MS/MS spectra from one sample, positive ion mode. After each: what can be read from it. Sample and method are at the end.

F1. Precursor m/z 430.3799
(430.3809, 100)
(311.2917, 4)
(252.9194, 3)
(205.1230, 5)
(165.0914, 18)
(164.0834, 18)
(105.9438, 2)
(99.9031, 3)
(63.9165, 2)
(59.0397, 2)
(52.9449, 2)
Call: Unassigned.

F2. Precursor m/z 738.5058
(738.5043, 35) [C39H74NNaO8P+ precursor]
(695.4626, 32) [C37H69NaO8P+ (C2H5N lost)]
(677.0490, 4)
(597.4854, 63) [C37H66NaO4+]
(575.5029, 41)
(492.7999, 4)
(362.3554, 4)
(184.0733, 6)
(164.0083, 100) [C2H8NNaO4P+]
(120.9663, 40)
(107.9821, 3)
(102.8767, 4)
Call: The ion is C39H74NNaO8P+. Class: Glycerophospholipids. (p = 0.95).

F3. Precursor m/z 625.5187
(625.5160, 100) [C39H70NaO4+ precursor]
(396.1324, 30)
(381.4028, 28)
(339.2902, 49) [C21H39O3+]
(273.3023, 25)
(181.9148, 23)
(109.1024, 27)
(97.1011, 27) [C7H13+]
(79.0548, 21) [C6H7+]
(67.0546, 27) [C5H7+]
(59.0494, 22) [C3H7O+]
(50.9851, 20) [CNaO+]
Call: The ion is C39H70NaO4+. This ion alone may not settle the call. (p = 0.96).

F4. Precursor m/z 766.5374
(626.5233, 2)
(625.5194, 100) [C41H69O4+]
(393.3005, 3)
(339.2894, 54) [C21H39O3+]
(330.2786, 4) [C22H36NO+]
(269.2267, 3)
(265.2529, 6) [C18H33O+]
(203.1795, 9) [C15H23+]
(184.0735, 65) [C5H15NO4P+]
(149.1328, 2)
(135.1168, 4) [C10H15+]
(133.1012, 4) [C10H13+]
(123.1170, 2)
(121.1012, 5) [C9H13+]
(119.0854, 5) [C9H11+]
(111.1170, 2)
(109.1013, 4)
(107.0857, 4)
(105.0702, 2)
(97.1014, 3)
(95.0857, 6) [C7H11+]
(93.0698, 3)
(91.0543, 5) [C7H7+]
(83.0856, 4)
(81.0700, 7) [C6H9+]
(79.0544, 3)
(69.0701, 3)
(67.0544, 4)
Call: The ion is C43H77NO8P+. Class: Glycerophospholipids. (p = 1.00).

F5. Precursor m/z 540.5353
(540.5356, 100) [C34H70NO3+ precursor]
(522.5259, 8) [C34H68NO2+ (H2O lost)]
(427.9594, 2)
(311.2958, 17) [C20H39O2+]
(284.2956, 10) [C18H38NO+]
(283.2634, 4) [C18H35O2+]
(256.2637, 21) [C16H34NO+]
(218.2441, 2)
(166.1236, 2) [C10H16NO+]
(87.9135, 2)
(72.1032, 2)
(68.9643, 1)
Call: The ion is C34H70NO3+. (p = 0.99).

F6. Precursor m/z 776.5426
(595.8561, 2)
(593.5314, 5)
(591.5350, 100) [C38H71O4+]
(540.4785, 2)
(505.0482, 2)
(401.7614, 2)
(386.2780, 3)
(378.6547, 2)
(251.2355, 2)
(217.0406, 2)
(184.0737, 9) [C5H15NO4P+]
(146.9816, 8)
(134.9908, 2)
(97.1011, 3)
(95.0857, 5) [C7H11+]
(92.9474, 2)
(81.0698, 3)
(71.0859, 3)
(69.0699, 3)
Call: The ion is C41H79NO10P+. Class: Glycerophospholipids. (p = 0.99).

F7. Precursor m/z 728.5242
(646.4137, 8)
(587.5042, 100) [C38H67O4+]
(551.3373, 7)
(515.1047, 7)
(453.8732, 7)
(330.8411, 7)
(313.2752, 40) [C19H37O3+]
(221.1958, 7)
(167.1308, 5)
(70.9139, 5)
(59.0494, 6) [C3H7O+]
Call: [M+H]+ of PE 35:3, C40H74NO8P (rule-based lipid annotation).

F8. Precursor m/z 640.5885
(640.5854, 39) [C39H78NO5+ precursor]
(616.4175, 3)
(311.2937, 4)
(283.2631, 100) [C18H35O2+]
(261.7592, 3)
(234.9330, 3)
(208.9127, 3)
(204.9619, 3)
(195.1852, 3)
(187.0587, 3)
(135.9839, 3)
Call: The ion is C39H78NO5+. (p = 0.92).

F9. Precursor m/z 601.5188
(601.5186, 100) [C37H70NaO4+ precursor]
(474.6511, 11)
(456.7671, 11)
(184.8992, 9)
(135.1169, 13) [C10H15+]
(133.0860, 12)
(101.9194, 9)
(95.0857, 16) [C7H11+]
(89.0597, 10)
(81.0702, 17) [C6H9+]
(75.8774, 10)
(67.0545, 7) [C5H7+]
(60.9683, 7)
Call: The ion is C37H70NaO4+. This ion alone may not settle the call. (p = 0.90).

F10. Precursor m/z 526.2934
(385.2739, 100) [C25H37O3+]
(376.4492, 3)
(354.2827, 3)
(285.2880, 3)
(191.0875, 3)
(133.0862, 6)
(131.0859, 3)
(121.1013, 4) [C9H13+]
(119.0856, 5) [C9H11+]
(105.0701, 4) [C8H9+]
(89.0598, 3)
(89.0218, 3)
(67.0542, 4)
(52.9878, 2)
Call: Lipid: LPE 22:6 (C27H44NO7P, [M+H]+).

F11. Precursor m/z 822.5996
(822.5935, 1) [C47H85NO8P+ precursor]
(184.0735, 100) [C5H15NO4P+]
(86.0965, 2)
Call: Tentative composition C47H85NO8P+.

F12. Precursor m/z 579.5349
(579.5348, 100) [C37H71O4+ precursor]
(522.0079, 2)
(249.2555, 2)
(239.2372, 9) [C16H31O+]
(138.8802, 2)
(137.1326, 3) [C10H17+]
(123.1167, 4) [C9H15+]
(111.1170, 3) [C8H15+]
(109.1014, 13) [C8H13+]
(99.1171, 2) [C7H15+]
(97.1014, 9) [C7H13+]
(95.0858, 16) [C7H11+]
(87.9023, 1)
(85.1013, 14) [C6H13+]
(83.0856, 12) [C6H11+]
(81.0700, 13) [C6H9+]
(79.9569, 1)
(71.0858, 22) [C5H11+]
(69.0701, 3) [C5H9+]
(67.0545, 3) [C5H7+]
(57.0703, 19) [C4H9+]
Call: The ion is C37H71O4+. Class: Glycerolipids. (p = 1.00).

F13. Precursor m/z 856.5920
(802.4631, 10)
(579.5358, 100) [C37H71O4+]
(266.0938, 9) [C13H17NO3P+]
(210.8364, 8)
(127.9954, 8)
(81.8954, 8)
Call: Lipid: PI 34:0 (C43H83O13P, [M+NH4]+).

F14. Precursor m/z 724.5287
(583.5062, 3)
(364.2607, 46) [C18H39NO4P+]
(361.2732, 100) [C23H37O3+]
(279.2688, 10) [C19H35O+]
(269.2266, 4) [C20H29+]
(266.2841, 5) [C18H36N+]
(203.1801, 15) [C15H23+]
(159.1165, 3)
(157.1014, 3)
(147.1167, 4)
(145.1013, 4)
(135.1167, 5) [C10H15+]
(133.1009, 10) [C10H13+]
(131.0850, 5) [C10H11+]
(129.0547, 5) [C6H9O3+]
(121.1013, 14) [C9H13+]
(119.0854, 9) [C9H11+]
(109.1012, 9) [C8H13+]
(107.0855, 8) [C8H11+]
(105.0702, 5) [C8H9+]
(97.0649, 4)
(95.0856, 14) [C7H11+]
(93.0699, 9) [C7H9+]
(91.0546, 8) [C7H7+]
(88.1121, 4) [C5H14N+]
(81.0700, 16) [C6H9+]
(79.0543, 4) [C6H7+]
(67.0546, 9) [C5H7+]
Call: The ion is C41H75NO7P+. Class: Glycerophospholipids. (p = 1.00).

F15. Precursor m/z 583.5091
(279.2681, 100) [C19H35O+]
(135.1170, 28) [C10H15+]
(121.1013, 26) [C9H13+]
(97.1016, 20) [C7H13+]
(95.0858, 32) [C7H11+]
(93.0700, 21) [C7H9+]
(81.0697, 54) [C6H9+]
(79.0542, 17) [C6H7+]
(69.0336, 28) [C4H5O+]
(64.9278, 13)
Call: C39H67O3+ fits the precursor and fragments; [M+H]+ of C39H66O3. Structure not assigned.

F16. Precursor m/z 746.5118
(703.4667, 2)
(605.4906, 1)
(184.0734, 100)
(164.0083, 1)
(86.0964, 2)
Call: The ion is C41H74NNaO7P+. Class: Glycerophospholipids. This ion alone may not settle the call. (p = 0.93).

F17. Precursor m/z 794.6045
(794.5944, 2)
(653.5372, 2)
(611.5011, 1)
(184.0734, 100) [C5H15NO4P+]
(86.0966, 3)
Call: C46H85NO7P+; most likely C46H84NO7P as [M+H]+. No structure assigned. Class: Glycerophospholipids. (p = 0.96).

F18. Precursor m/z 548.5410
(548.5397, 77) [C36H70NO2+ precursor]
(539.9659, 4)
(530.5294, 100) [C36H68NO+ (H2O lost)]
(530.4556, 7)
(308.2950, 31) [C20H38NO+]
(282.2798, 6) [C18H36NO+]
(264.2696, 36) [C18H34N+]
(258.2188, 5)
(215.0769, 5)
(121.1012, 7) [C9H13+]
(69.0702, 5) [C5H9+]
(56.9758, 3)
Call: The ion is C36H70NO2+. (p = 1.00).

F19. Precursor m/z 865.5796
(846.4617, 2)
(606.5567, 3)
(605.5502, 100) [C39H73O4+]
(480.3709, 2)
(397.4379, 2)
(361.9880, 2)
(357.4386, 2)
(347.7349, 2)
(341.3051, 2)
(267.2707, 2)
(265.2518, 8) [C18H33O+]
(240.0981, 2)
(123.1173, 2)
(116.0929, 2)
(111.1165, 2)
(109.1007, 2)
(97.1012, 7) [C7H13+]
(95.0857, 4) [C7H11+]
(85.1011, 2)
(81.0699, 3)
(72.0933, 2)
Call: C45H86O13P+; most likely C45H85O13P as [M+H]+. No structure assigned. Class: Glycerophospholipids. (p = 0.93).

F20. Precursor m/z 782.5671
(782.5649, 47) [C42H82NNaO8P+ precursor]
(744.2346, 1)
(725.9260, 1)
(723.4938, 49) [C39H73NaO8P+ (C3H9N lost)]
(723.3770, 2)
(665.5213, 2)
(600.5002, 2)
(599.5012, 88) [C37H68NaO4+]
(577.5199, 30) [C37H69O4+]
(577.4384, 2)
(491.5258, 1)
(441.2399, 2)
(265.2533, 2)
(184.0734, 41)
(146.9818, 100) [C2H5NaO4P+]
(86.0965, 33) [C5H12N+]
(83.1052, 1)
Call: The ion is C42H82NNaO8P+. Class: Glycerophospholipids. (p = 0.97).

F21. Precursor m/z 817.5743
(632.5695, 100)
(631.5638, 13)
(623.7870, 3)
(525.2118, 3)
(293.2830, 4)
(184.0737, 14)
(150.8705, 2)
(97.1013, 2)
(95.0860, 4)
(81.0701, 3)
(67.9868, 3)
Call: No annotation.

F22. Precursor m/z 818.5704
(774.9835, 1)
(760.5843, 11)
(677.5519, 22) [C45H73O4+]
(633.5679, 7)
(632.5765, 2)
(184.0734, 100) [C5H15NO4P+]
(95.0856, 2)
(93.0702, 1)
Call: The ion is C47H81NO8P+. Class: Glycerophospholipids. (p = 0.96).

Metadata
Organism or sample type: Homo sapiens
MS platform: Thermo Q Exactive Orbitrap
Study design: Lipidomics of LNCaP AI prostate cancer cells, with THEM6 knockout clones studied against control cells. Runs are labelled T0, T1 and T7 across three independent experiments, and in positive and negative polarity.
Extract: butanol-methanol (1:1)
Method: positive polarity, reversed-phase C18
Material: LNCaP AI cells
Strain: LNCaP AI
Sample: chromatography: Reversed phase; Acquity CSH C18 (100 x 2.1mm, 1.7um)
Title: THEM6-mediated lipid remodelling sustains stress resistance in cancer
